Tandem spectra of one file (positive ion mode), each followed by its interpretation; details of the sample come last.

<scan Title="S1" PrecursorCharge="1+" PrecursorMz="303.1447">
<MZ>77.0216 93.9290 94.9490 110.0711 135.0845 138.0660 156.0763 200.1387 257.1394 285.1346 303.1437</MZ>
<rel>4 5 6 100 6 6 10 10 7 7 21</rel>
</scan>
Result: Ion C15H19N4O3+, likely [M+H]+ of C15H18N4O3; structure open. It comes off at 4.4 min.
Candidates for C15H18N4O3 [M+H]+, with the chance of each: Histidinyl-Phenylalanine, NC(Cc1cnc[nH]1)C(=O)NC(Cc1ccccc1)C(=O)O (0.18) | Phe-his, NC(Cc1ccccc1)C(=O)NC(Cc1cnc[nH]1)C(=O)O (0.04) | none of these (0.78)

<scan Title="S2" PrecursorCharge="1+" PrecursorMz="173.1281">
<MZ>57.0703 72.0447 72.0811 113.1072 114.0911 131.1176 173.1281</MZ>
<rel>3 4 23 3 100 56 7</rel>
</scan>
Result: [M+H]+ of N-(4-acetamidobutyl)acetamide (C8H16N2O2); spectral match. C(CCNC(C)=O)CNC(C)=O. Class: Organic acids and derivatives > Carboxylic acids and derivatives. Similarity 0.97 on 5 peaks. It comes off at 4.3 min.

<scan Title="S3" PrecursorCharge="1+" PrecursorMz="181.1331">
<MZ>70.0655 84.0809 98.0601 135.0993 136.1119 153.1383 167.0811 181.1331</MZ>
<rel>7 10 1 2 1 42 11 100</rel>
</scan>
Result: Ion formula C10H17N2O+; adduct and structure open. It comes off at 4.3 min.

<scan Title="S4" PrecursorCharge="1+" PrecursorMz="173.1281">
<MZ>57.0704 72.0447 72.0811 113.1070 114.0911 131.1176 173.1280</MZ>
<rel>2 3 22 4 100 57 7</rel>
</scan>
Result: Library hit: N-(4-acetamidobutyl)acetamide; C8H16N2O2; [M+H]+; CC(=O)NCCCCNC(C)=O. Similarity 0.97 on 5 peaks. It comes off at 4.3 min.

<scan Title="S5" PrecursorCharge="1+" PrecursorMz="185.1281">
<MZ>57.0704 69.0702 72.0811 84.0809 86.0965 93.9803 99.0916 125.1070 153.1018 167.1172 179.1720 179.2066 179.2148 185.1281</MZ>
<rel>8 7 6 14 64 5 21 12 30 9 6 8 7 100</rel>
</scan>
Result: Ion formula C9H17N2O2+; adduct and structure open. It comes off at 4.4 min.

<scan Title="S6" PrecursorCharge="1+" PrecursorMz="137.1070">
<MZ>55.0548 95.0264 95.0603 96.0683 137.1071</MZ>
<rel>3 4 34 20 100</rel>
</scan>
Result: Ion C8H13N2+, likely [M+H]+ of C8H12N2; structure open. It comes off at 4.4 min.

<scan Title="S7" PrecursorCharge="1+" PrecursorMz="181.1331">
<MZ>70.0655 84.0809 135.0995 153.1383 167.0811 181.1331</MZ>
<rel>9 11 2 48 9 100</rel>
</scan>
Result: Ion formula C10H17N2O+; adduct and structure open. It comes off at 4.4 min.

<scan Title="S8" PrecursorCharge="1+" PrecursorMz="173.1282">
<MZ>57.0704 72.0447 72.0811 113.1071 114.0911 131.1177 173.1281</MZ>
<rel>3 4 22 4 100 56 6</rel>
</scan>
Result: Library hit: N-(4-acetamidobutyl)acetamide; C8H16N2O2; [M+H]+; CC(=O)NCCCCNC(C)=O. Class: Organic acids and derivatives > Carboxylic acids and derivatives. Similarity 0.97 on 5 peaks. It comes off at 4.4 min.

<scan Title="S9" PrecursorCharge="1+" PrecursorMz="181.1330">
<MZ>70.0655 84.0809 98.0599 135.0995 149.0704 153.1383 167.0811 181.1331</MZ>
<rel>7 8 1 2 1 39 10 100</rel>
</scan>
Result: Ion formula C10H17N2O+; adduct and structure open. It comes off at 4.3 min.

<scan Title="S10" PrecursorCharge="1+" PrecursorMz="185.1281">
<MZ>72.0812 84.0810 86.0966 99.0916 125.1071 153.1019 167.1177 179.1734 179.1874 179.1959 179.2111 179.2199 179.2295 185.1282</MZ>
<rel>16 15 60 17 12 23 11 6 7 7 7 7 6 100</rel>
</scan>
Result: Ion formula C9H17N2O2+; adduct and structure open. Likely class: Carboxylic acids and derivatives. It comes off at 4.3 min.

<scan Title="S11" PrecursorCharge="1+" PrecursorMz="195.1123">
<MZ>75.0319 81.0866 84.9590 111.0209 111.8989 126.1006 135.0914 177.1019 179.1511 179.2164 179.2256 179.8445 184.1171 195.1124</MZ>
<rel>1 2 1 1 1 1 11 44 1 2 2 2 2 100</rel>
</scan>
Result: Ion C10H15N2O2+, likely [M+H]+ of C10H14N2O2; structure open. It comes off at 4.3 min.
Candidates for C10H14N2O2 [M+H]+, with the chance of each: 3-(4,5,6,7-tetrahydro-1H-indazol-3-yl)propanoic acid, O=C(O)CCc1n[nH]c2c1CCCC2 (0.15) | 2-(1-methylcyclopentyl)-1H-imidazole-5-carboxylic acid, CC1(c2ncc(C(=O)O)[nH]2)CCCC1 (0.03) | none of these (0.82)

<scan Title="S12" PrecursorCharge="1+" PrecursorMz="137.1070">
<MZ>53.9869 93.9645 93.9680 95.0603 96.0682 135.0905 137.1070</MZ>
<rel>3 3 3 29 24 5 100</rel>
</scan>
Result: Ion C8H13N2+, likely [M+H]+ of C8H12N2; structure open. It comes off at 4.3 min.
Candidates for C8H12N2 [M+H]+, with the chance of each: 2-Isopropyl-5-methylpyrazine, Cc1cnc(C(C)C)cn1 (0.44) | none of these (0.56)

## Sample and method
This injection: run type: pooled QC; method: positive ionization, MS/MS, C18 HPLC-HRMS
Dataset: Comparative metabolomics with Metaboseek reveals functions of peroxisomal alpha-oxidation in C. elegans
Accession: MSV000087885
